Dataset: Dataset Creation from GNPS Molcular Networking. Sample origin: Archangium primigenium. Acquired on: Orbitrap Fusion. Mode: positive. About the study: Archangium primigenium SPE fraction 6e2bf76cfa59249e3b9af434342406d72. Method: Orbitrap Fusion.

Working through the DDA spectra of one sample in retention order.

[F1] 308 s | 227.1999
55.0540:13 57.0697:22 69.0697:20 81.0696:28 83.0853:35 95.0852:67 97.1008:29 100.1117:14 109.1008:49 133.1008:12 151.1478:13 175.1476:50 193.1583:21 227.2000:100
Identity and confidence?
Ion formula C14H27O2+; adduct and structure open. May be an in-source fragment.
Peak formulas, by exact mass: m/z 55.0540 C4H7+ | m/z 57.0697 C4H9+ | m/z 69.0697 C5H9+ | m/z 81.0696 C6H9+ | m/z 83.0853 C6H11+ | m/z 95.0852 C7H11+ | m/z 97.1008 C7H13+ | m/z 109.1008 C8H13+ | m/z 151.1478 C11H19+ (loss of C3H8O2) | m/z 175.1476 C13H19+ (loss of CH8O2) | m/z 193.1583 C13H21O+ (loss of CH6O) | m/z 227.2000 C14H27O2+ precursor

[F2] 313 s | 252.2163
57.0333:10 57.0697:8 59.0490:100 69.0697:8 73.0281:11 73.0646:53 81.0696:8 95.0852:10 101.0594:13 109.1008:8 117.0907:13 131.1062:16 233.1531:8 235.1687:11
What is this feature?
Likely formula C12H26O4 ([M+NH4]+, ion C12H30NO4+).
Peak formulas, by exact mass: m/z 57.0333 C3H5O+ | m/z 57.0697 C4H9+ | m/z 59.0490 C3H7O+ | m/z 69.0697 C5H9+ | m/z 73.0281 C3H5O2+ | m/z 73.0646 C4H9O+ | m/z 81.0696 C6H9+ | m/z 95.0852 C7H11+ | m/z 101.0594 C5H9O2+ | m/z 109.1008 C8H13+ | m/z 117.0907 C6H13O2+ | m/z 131.1062 C7H15O2+

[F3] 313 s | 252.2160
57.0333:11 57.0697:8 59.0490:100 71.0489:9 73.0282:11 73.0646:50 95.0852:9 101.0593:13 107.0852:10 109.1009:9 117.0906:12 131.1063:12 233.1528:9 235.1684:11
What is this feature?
Likely formula C12H26O4 ([M+NH4]+, ion C12H30NO4+). Class: Organooxygen compounds.
Peak formulas, by exact mass: m/z 57.0333 C3H5O+ | m/z 57.0697 C4H9+ | m/z 59.0490 C3H7O+ | m/z 71.0489 C4H7O+ | m/z 73.0282 C3H5O2+ | m/z 73.0646 C4H9O+ | m/z 95.0852 C7H11+ | m/z 101.0593 C5H9O2+ | m/z 107.0852 C8H11+ | m/z 109.1009 C8H13+ | m/z 117.0906 C6H13O2+ | m/z 131.1063 C7H15O2+

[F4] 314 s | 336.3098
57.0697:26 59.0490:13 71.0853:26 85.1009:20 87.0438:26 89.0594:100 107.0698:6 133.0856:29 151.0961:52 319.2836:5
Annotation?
[M+NH4]+ of C18H38O4: Triethylene Glycol Monododecyl Ether, CCCCCCCCCCCCOCCOCCOCCO, or an isomer much like it. Class: Organooxygen compounds.
Structure candidates for C18H38O4 [M+NH4]+, most likely first: Triethylene Glycol Monododecyl Ether, CCCCCCCCCCCCOCCOCCOCCO: 0.34 | 2-[2-[2-(10-methylundecoxy)ethoxy]ethoxy]ethanol, CC(C)CCCCCCCCCOCCOCCOCCO: 0.06 | 2-[2-[2-(3-methylundecoxy)ethoxy]ethoxy]ethanol, CCCCCCCCC(C)CCOCCOCCOCCO: 0.05 | 2-[2-[2-(9-methylundecoxy)ethoxy]ethoxy]ethanol, CCC(C)CCCCCCCCOCCOCCOCCO: 0.04 | 2-[2-[2-(5-methylundecoxy)ethoxy]ethoxy]ethanol, CCCCCCC(C)CCCCOCCOCCOCCO: 0.03 | none of these: 0.48
Peak formulas, by exact mass: m/z 57.0697 C4H9+ | m/z 59.0490 C3H7O+ | m/z 71.0853 C5H11+ | m/z 85.1009 C6H13+ | m/z 87.0438 C4H7O2+ | m/z 107.0698 C4H11O3+ | m/z 151.0961 C6H15O4+ | m/z 319.2836 C18H39O4+ (loss of NH3)

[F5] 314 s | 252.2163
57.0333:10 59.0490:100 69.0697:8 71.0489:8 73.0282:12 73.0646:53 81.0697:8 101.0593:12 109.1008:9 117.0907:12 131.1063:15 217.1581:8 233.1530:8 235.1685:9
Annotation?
Likely formula C12H26O4 ([M+NH4]+, ion C12H30NO4+). Class: Organooxygen compounds.
Peak formulas, by exact mass: m/z 57.0333 C3H5O+ | m/z 59.0490 C3H7O+ | m/z 69.0697 C5H9+ | m/z 71.0489 C4H7O+ | m/z 73.0282 C3H5O2+ | m/z 73.0646 C4H9O+ | m/z 81.0697 C6H9+ | m/z 101.0593 C5H9O2+ | m/z 109.1008 C8H13+ | m/z 117.0907 C6H13O2+ | m/z 131.1063 C7H15O2+

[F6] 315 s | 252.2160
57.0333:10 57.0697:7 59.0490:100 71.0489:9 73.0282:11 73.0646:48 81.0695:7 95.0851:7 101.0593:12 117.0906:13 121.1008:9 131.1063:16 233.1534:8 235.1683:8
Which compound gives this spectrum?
Likely formula C12H26O4 ([M+NH4]+, ion C12H30NO4+). Class: Organooxygen compounds.
Peak formulas, by exact mass: m/z 57.0333 C3H5O+ | m/z 57.0697 C4H9+ | m/z 59.0490 C3H7O+ | m/z 71.0489 C4H7O+ | m/z 73.0282 C3H5O2+ | m/z 73.0646 C4H9O+ | m/z 81.0695 C6H9+ | m/z 95.0851 C7H11+ | m/z 101.0593 C5H9O2+ | m/z 117.0906 C6H13O2+ | m/z 121.1008 C9H13+ | m/z 131.1063 C7H15O2+

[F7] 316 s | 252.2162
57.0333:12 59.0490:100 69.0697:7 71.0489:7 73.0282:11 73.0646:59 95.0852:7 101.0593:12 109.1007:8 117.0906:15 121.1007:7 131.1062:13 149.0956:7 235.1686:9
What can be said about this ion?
Likely formula C12H26O4 ([M+NH4]+, ion C12H30NO4+).
Peak formulas, by exact mass: m/z 57.0333 C3H5O+ | m/z 59.0490 C3H7O+ | m/z 69.0697 C5H9+ | m/z 71.0489 C4H7O+ | m/z 73.0282 C3H5O2+ | m/z 73.0646 C4H9O+ | m/z 95.0852 C7H11+ | m/z 101.0593 C5H9O2+ | m/z 109.1007 C8H13+ | m/z 117.0906 C6H13O2+ | m/z 121.1007 C9H13+ | m/z 131.1062 C7H15O2+

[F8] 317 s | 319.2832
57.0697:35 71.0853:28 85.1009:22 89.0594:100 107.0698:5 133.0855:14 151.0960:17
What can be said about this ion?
[M+H]+, C18H38O4, CCCCCCCCCCCCOCCOCCOCCO, Triethylene Glycol Monododecyl Ether [level 2] The spectrum does not place double bonds or branches.
Peak formulas, by exact mass: m/z 57.0697 C4H9+ | m/z 71.0853 C5H11+ | m/z 85.1009 C6H13+ | m/z 107.0698 C4H11O3+ | m/z 151.0960 C6H15O4+

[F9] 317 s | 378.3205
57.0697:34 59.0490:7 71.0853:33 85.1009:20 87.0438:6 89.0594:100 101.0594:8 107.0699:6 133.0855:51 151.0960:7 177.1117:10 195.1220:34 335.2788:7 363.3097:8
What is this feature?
Ion formula C20H44NO5+; adduct and structure open. Class: Organooxygen compounds.
Peak formulas, by exact mass: m/z 57.0697 C4H9+ | m/z 59.0490 C3H7O+ | m/z 71.0853 C5H11+ | m/z 85.1009 C6H13+ | m/z 87.0438 C4H7O2+ | m/z 101.0594 C5H9O2+ | m/z 107.0699 C4H11O3+ | m/z 151.0960 C6H15O4+ | m/z 195.1220 C8H19O5+ | m/z 335.2788 C18H39O5+ (loss of C2H5N)

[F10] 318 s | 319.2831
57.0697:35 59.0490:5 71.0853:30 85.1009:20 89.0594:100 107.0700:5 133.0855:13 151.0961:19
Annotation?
Level 2: Triethylene Glycol Monododecyl Ether | C18H38O4 | [M+H]+ | CCCCCCCCCCCCOCCOCCOCCO Chain isomers are possible.
Peak formulas, by exact mass: m/z 57.0697 C4H9+ | m/z 71.0853 C5H11+ | m/z 85.1009 C6H13+ | m/z 107.0700 C4H11O3+ | m/z 151.0961 C6H15O4+

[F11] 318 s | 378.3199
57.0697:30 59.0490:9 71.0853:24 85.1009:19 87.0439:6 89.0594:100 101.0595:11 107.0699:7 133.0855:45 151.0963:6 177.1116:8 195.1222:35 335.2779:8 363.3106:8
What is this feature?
Ion formula C20H44NO5+; adduct and structure open. Class: Organooxygen compounds.
Peak formulas, by exact mass: m/z 57.0697 C4H9+ | m/z 59.0490 C3H7O+ | m/z 71.0853 C5H11+ | m/z 85.1009 C6H13+ | m/z 87.0439 C4H7O2+ | m/z 101.0595 C5H9O2+ | m/z 107.0699 C4H11O3+ | m/z 151.0963 C6H15O4+ | m/z 195.1222 C8H19O5+ | m/z 335.2779 C18H39O5+ (loss of C2H5N)

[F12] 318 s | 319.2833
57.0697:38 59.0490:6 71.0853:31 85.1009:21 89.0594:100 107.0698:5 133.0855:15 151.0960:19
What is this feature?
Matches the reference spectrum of Triethylene Glycol Monododecyl Ether. Formula C18H38O4, ion [M+H]+, structure CCCCCCCCCCCCOCCOCCOCCO. Branching and double-bond position are not determined by this spectrum.
Peak formulas, by exact mass: m/z 57.0697 C4H9+ | m/z 71.0853 C5H11+ | m/z 85.1009 C6H13+ | m/z 107.0698 C4H11O3+ | m/z 151.0960 C6H15O4+

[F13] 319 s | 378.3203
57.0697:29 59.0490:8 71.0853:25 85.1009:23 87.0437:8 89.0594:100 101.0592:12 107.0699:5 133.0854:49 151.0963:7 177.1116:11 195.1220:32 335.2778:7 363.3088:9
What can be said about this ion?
Ion formula C20H44NO5+; adduct and structure open.
Peak formulas, by exact mass: m/z 57.0697 C4H9+ | m/z 59.0490 C3H7O+ | m/z 71.0853 C5H11+ | m/z 85.1009 C6H13+ | m/z 87.0437 C4H7O2+ | m/z 101.0592 C5H9O2+ | m/z 107.0699 C4H11O3+ | m/z 151.0963 C6H15O4+ | m/z 195.1220 C8H19O5+ | m/z 335.2778 C18H39O5+ (loss of C2H5N)

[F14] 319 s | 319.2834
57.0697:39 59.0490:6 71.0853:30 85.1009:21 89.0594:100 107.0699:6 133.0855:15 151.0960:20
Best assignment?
Level 2: Triethylene Glycol Monododecyl Ether | C18H38O4 | [M+H]+ | C(CO)OCCOCCOCCCCCCCCCCCC The spectrum does not place double bonds or branches.
Peak formulas, by exact mass: m/z 57.0697 C4H9+ | m/z 71.0853 C5H11+ | m/z 85.1009 C6H13+ | m/z 107.0699 C4H11O3+ | m/z 151.0960 C6H15O4+

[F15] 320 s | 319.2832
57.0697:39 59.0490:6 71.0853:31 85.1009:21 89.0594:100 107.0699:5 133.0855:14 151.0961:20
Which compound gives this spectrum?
Putatively Triethylene Glycol Monododecyl Ether (C18H38O4, [M+H]+): CCCCCCCCCCCCOCCOCCOCCO Chain, branch and double-bond positions are not determined.
Peak formulas, by exact mass: m/z 57.0697 C4H9+ | m/z 71.0853 C5H11+ | m/z 85.1009 C6H13+ | m/z 107.0699 C4H11O3+ | m/z 151.0961 C6H15O4+

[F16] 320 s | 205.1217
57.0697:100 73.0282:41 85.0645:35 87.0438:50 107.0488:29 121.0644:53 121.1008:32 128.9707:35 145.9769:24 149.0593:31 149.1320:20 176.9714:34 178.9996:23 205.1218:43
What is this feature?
Likely formula C13H16O2 ([M+H]+, ion C13H17O2+).
Peak formulas, by exact mass: m/z 57.0697 C4H9+ | m/z 73.0282 C3H5O2+ | m/z 85.0645 C5H9O+ | m/z 87.0438 C4H7O2+ | m/z 107.0488 C7H7O+ (loss of C6H10O) | m/z 121.0644 C8H9O+ (loss of C5H8O) | m/z 121.1008 C9H13+ (loss of C4H4O2) | m/z 149.0593 C9H9O2+ (loss of C4H8) | m/z 149.1320 C11H17+ (loss of C2O2) | m/z 205.1218 C13H17O2+ precursor

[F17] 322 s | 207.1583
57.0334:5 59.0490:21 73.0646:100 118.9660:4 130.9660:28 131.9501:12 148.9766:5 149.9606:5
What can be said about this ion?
Likely formula C10H22O4 ([M+H]+, ion C10H23O4+). Class: Organooxygen compounds.
Structure candidates for C10H22O4 [M+H]+, most likely first: COCC(C)OCC(C)OCC(C)O: 0.37 | 2-[2-(2-methoxypropoxy)propoxy]propan-1-ol, COC(C)COC(C)COC(C)CO: 0.07 | 1-[2-(2-methoxypropoxy)propoxy]propan-2-ol, COC(C)COC(C)COCC(C)O: 0.05 | none of these: 0.51
Peak formulas, by exact mass: m/z 57.0334 C3H5O+ | m/z 59.0490 C3H7O+ | m/z 73.0646 C4H9O+

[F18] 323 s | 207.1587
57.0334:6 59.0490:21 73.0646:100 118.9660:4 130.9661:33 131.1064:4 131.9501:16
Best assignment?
Likely formula C10H22O4 ([M+H]+, ion C10H23O4+).
Structure candidates for C10H22O4 [M+H]+, most likely first: COCC(C)OCC(C)OCC(C)O: 0.37 | 2-[2-(2-methoxypropoxy)propoxy]propan-1-ol, COC(C)COC(C)COC(C)CO: 0.07 | 1-[2-(2-methoxypropoxy)propoxy]propan-2-ol, COC(C)COC(C)COCC(C)O: 0.05 | none of these: 0.51
Peak formulas, by exact mass: m/z 57.0334 C3H5O+ | m/z 59.0490 C3H7O+ | m/z 73.0646 C4H9O+ | m/z 131.1064 C7H15O2+ (loss of C3H8O2)

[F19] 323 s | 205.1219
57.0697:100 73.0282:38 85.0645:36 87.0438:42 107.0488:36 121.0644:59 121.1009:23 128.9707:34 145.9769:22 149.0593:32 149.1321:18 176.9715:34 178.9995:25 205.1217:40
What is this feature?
Likely formula C13H16O2 ([M+H]+, ion C13H17O2+).
Peak formulas, by exact mass: m/z 57.0697 C4H9+ | m/z 73.0282 C3H5O2+ | m/z 85.0645 C5H9O+ | m/z 87.0438 C4H7O2+ | m/z 107.0488 C7H7O+ (loss of C6H10O) | m/z 121.0644 C8H9O+ (loss of C5H8O) | m/z 121.1009 C9H13+ (loss of C4H4O2) | m/z 149.0593 C9H9O2+ (loss of C4H8) | m/z 149.1321 C11H17+ (loss of C2O2) | m/z 205.1217 C13H17O2+ precursor

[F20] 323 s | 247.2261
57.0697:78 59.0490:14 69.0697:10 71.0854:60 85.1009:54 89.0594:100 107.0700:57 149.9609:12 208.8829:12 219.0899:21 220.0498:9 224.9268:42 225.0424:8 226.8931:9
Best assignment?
Likely formula C14H30O3 ([M+H]+, ion C14H31O3+).
Structure candidates for C14H30O3 [M+H]+, most likely first: 2-(2-decoxyethoxy)ethanol, CCCCCCCCCCOCCOCCO: 0.13 | none of these: 0.87
Peak formulas, by exact mass: m/z 57.0697 C4H9+ | m/z 59.0490 C3H7O+ | m/z 69.0697 C5H9+ | m/z 71.0854 C5H11+ | m/z 85.1009 C6H13+ | m/z 107.0700 C4H11O3+

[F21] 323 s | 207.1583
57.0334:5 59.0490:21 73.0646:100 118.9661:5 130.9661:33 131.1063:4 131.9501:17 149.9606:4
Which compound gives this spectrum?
Likely formula C10H22O4 ([M+H]+, ion C10H23O4+). Class: Organooxygen compounds.
Structure candidates for C10H22O4 [M+H]+, most likely first: COCC(C)OCC(C)OCC(C)O: 0.37 | 2-[2-(2-methoxypropoxy)propoxy]propan-1-ol, COC(C)COC(C)COC(C)CO: 0.07 | 1-[2-(2-methoxypropoxy)propoxy]propan-2-ol, COC(C)COC(C)COCC(C)O: 0.05 | none of these: 0.51
Peak formulas, by exact mass: m/z 57.0334 C3H5O+ | m/z 59.0490 C3H7O+ | m/z 73.0646 C4H9O+ | m/z 131.1063 C7H15O2+ (loss of C3H8O2)

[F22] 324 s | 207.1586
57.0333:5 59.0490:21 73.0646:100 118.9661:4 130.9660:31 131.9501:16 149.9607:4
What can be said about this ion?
Likely formula C10H22O4 ([M+H]+, ion C10H23O4+).
Structure candidates for C10H22O4 [M+H]+, most likely first: COCC(C)OCC(C)OCC(C)O: 0.37 | 2-[2-(2-methoxypropoxy)propoxy]propan-1-ol, COC(C)COC(C)COC(C)CO: 0.07 | 1-[2-(2-methoxypropoxy)propoxy]propan-2-ol, COC(C)COC(C)COCC(C)O: 0.05 | none of these: 0.51
Peak formulas, by exact mass: m/z 57.0333 C3H5O+ | m/z 59.0490 C3H7O+ | m/z 73.0646 C4H9O+

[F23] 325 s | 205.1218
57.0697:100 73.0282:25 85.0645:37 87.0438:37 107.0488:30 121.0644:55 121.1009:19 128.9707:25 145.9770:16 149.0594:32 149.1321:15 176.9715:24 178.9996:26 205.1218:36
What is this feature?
Likely formula C13H16O2 ([M+H]+, ion C13H17O2+).
Peak formulas, by exact mass: m/z 57.0697 C4H9+ | m/z 73.0282 C3H5O2+ | m/z 85.0645 C5H9O+ | m/z 87.0438 C4H7O2+ | m/z 107.0488 C7H7O+ (loss of C6H10O) | m/z 121.0644 C8H9O+ (loss of C5H8O) | m/z 121.1009 C9H13+ (loss of C4H4O2) | m/z 149.0594 C9H9O2+ (loss of C4H8) | m/z 149.1321 C11H17+ (loss of C2O2) | m/z 205.1218 C13H17O2+ precursor

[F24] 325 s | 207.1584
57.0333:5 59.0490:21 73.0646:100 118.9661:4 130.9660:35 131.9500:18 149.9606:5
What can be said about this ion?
Likely formula C10H22O4 ([M+H]+, ion C10H23O4+). Class: Organooxygen compounds.
Structure candidates for C10H22O4 [M+H]+, most likely first: COCC(C)OCC(C)OCC(C)O: 0.37 | 2-[2-(2-methoxypropoxy)propoxy]propan-1-ol, COC(C)COC(C)COC(C)CO: 0.07 | 1-[2-(2-methoxypropoxy)propoxy]propan-2-ol, COC(C)COC(C)COCC(C)O: 0.05 | none of these: 0.51
Peak formulas, by exact mass: m/z 57.0333 C3H5O+ | m/z 59.0490 C3H7O+ | m/z 73.0646 C4H9O+

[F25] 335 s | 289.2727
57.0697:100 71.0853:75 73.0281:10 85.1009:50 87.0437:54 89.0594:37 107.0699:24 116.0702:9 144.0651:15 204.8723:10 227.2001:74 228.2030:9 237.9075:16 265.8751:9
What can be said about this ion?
Likely formula C17H36O3 ([M+H]+, ion C17H37O3+).
Peak formulas, by exact mass: m/z 57.0697 C4H9+ | m/z 71.0853 C5H11+ | m/z 73.0281 C3H5O2+ | m/z 85.1009 C6H13+ | m/z 87.0437 C4H7O2+ | m/z 107.0699 C4H11O3+ | m/z 227.2001 C14H27O2+ (loss of C3H10O)

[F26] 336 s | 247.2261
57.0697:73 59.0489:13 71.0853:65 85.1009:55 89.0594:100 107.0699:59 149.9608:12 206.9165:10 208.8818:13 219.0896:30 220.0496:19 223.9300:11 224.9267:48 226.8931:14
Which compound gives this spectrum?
Likely formula C14H30O3 ([M+H]+, ion C14H31O3+).
Structure candidates for C14H30O3 [M+H]+, most likely first: 2-(2-decoxyethoxy)ethanol, CCCCCCCCCCOCCOCCO: 0.13 | none of these: 0.87
Peak formulas, by exact mass: m/z 57.0697 C4H9+ | m/z 59.0489 C3H7O+ | m/z 71.0853 C5H11+ | m/z 85.1009 C6H13+ | m/z 107.0699 C4H11O3+

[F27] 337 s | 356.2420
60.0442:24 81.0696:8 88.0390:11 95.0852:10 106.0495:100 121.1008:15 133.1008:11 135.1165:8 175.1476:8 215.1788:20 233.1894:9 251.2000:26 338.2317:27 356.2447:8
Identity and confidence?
Level 3: related to the [M+H-H2O]+ ion of 3-hydroxylauroyl serine, CCCCCCCCCC(O)CC(=O)NC(CO)C(=O)O, with +C4H6O (+70.0419 Da). Ion formula C19H34NO5+. The scaffold is a hypothesis.
Peak formulas, by exact mass: m/z 60.0442 C2H6NO+ | m/z 81.0696 C6H9+ | m/z 88.0390 C3H6NO2+ | m/z 95.0852 C7H11+ | m/z 106.0495 C3H8NO3+ | m/z 121.1008 C9H13+ | m/z 135.1165 C10H15+ | m/z 233.1894 C16H25O+ | m/z 251.2000 C16H27O2+ | m/z 338.2317 C19H32NO4+ (loss of H2O) | m/z 356.2447 C19H34NO5+ precursor

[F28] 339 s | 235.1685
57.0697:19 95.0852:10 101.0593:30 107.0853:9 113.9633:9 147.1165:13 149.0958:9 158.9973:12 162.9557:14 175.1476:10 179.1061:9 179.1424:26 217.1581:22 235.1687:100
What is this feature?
Ion formula C15H23O2+; adduct and structure open.
Peak formulas, by exact mass: m/z 57.0697 C4H9+ | m/z 95.0852 C7H11+ | m/z 101.0593 C5H9O2+ | m/z 107.0853 C8H11+ | m/z 147.1165 C11H15+ (loss of C4H8O2) | m/z 149.0958 C10H13O+ (loss of C5H10O) | m/z 175.1476 C13H19+ (loss of C2H4O2) | m/z 179.1061 C11H15O2+ (loss of C4H8) | m/z 179.1424 C12H19O+ (loss of C3H4O) | m/z 217.1581 C15H21O+ (loss of H2O) | m/z 235.1687 C15H23O2+ precursor

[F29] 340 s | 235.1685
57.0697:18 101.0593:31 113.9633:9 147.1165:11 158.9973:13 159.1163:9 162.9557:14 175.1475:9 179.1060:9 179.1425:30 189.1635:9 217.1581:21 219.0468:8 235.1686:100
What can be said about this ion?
Ion formula C15H23O2+; adduct and structure open.
Peak formulas, by exact mass: m/z 57.0697 C4H9+ | m/z 101.0593 C5H9O2+ | m/z 147.1165 C11H15+ (loss of C4H8O2) | m/z 159.1163 C12H15+ (loss of C3H8O2) | m/z 175.1475 C13H19+ (loss of C2H4O2) | m/z 179.1060 C11H15O2+ (loss of C4H8) | m/z 179.1425 C12H19O+ (loss of C3H4O) | m/z 189.1635 C14H21+ (loss of CH2O2) | m/z 217.1581 C15H21O+ (loss of H2O) | m/z 235.1686 C15H23O2+ precursor

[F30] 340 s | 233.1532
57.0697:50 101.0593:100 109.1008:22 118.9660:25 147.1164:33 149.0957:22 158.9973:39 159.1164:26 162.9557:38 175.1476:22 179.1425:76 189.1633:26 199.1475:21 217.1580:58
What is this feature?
Ion formula C15H21O2+; adduct and structure open.
Peak formulas, by exact mass: m/z 57.0697 C4H9+ | m/z 101.0593 C5H9O2+ | m/z 109.1008 C8H13+ | m/z 147.1164 C11H15+ (loss of C4H6O2) | m/z 149.0957 C10H13O+ (loss of C5H8O) | m/z 159.1164 C12H15+ (loss of C3H6O2) | m/z 175.1476 C13H19+ (loss of C2H2O2) | m/z 179.1425 C12H19O+ (loss of C3H2O) | m/z 189.1633 C14H21+ (loss of CO2)

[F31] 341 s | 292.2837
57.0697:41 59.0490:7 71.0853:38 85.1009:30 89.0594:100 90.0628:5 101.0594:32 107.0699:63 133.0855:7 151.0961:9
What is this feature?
Likely formula C16H34O3 ([M+NH4]+, ion C16H38NO3+). Class: Organooxygen compounds.
Structure candidates for C16H34O3 [M+NH4]+, most likely first: 2-(2-dodecoxyethoxy)ethanol, CCCCCCCCCCCCOCCOCCO: 0.10 | none of these: 0.90
Peak formulas, by exact mass: m/z 57.0697 C4H9+ | m/z 59.0490 C3H7O+ | m/z 71.0853 C5H11+ | m/z 85.1009 C6H13+ | m/z 101.0594 C5H9O2+ | m/z 107.0699 C4H11O3+

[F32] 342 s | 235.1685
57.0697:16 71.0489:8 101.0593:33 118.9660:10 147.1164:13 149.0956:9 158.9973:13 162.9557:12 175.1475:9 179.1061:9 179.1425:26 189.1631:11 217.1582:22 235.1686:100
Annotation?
Ion formula C15H23O2+; adduct and structure open.
Peak formulas, by exact mass: m/z 57.0697 C4H9+ | m/z 71.0489 C4H7O+ | m/z 101.0593 C5H9O2+ | m/z 147.1164 C11H15+ (loss of C4H8O2) | m/z 149.0956 C10H13O+ (loss of C5H10O) | m/z 175.1475 C13H19+ (loss of C2H4O2) | m/z 179.1061 C11H15O2+ (loss of C4H8) | m/z 179.1425 C12H19O+ (loss of C3H4O) | m/z 189.1631 C14H21+ (loss of CH2O2) | m/z 217.1582 C15H21O+ (loss of H2O) | m/z 235.1686 C15H23O2+ precursor

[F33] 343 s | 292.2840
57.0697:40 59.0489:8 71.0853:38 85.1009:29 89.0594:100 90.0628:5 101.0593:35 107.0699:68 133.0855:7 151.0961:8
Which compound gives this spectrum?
Likely formula C16H34O3 ([M+NH4]+, ion C16H38NO3+).
Structure candidates for C16H34O3 [M+NH4]+, most likely first: 2-(2-dodecoxyethoxy)ethanol, CCCCCCCCCCCCOCCOCCO: 0.10 | none of these: 0.90
Peak formulas, by exact mass: m/z 57.0697 C4H9+ | m/z 59.0489 C3H7O+ | m/z 71.0853 C5H11+ | m/z 85.1009 C6H13+ | m/z 101.0593 C5H9O2+ | m/z 107.0699 C4H11O3+
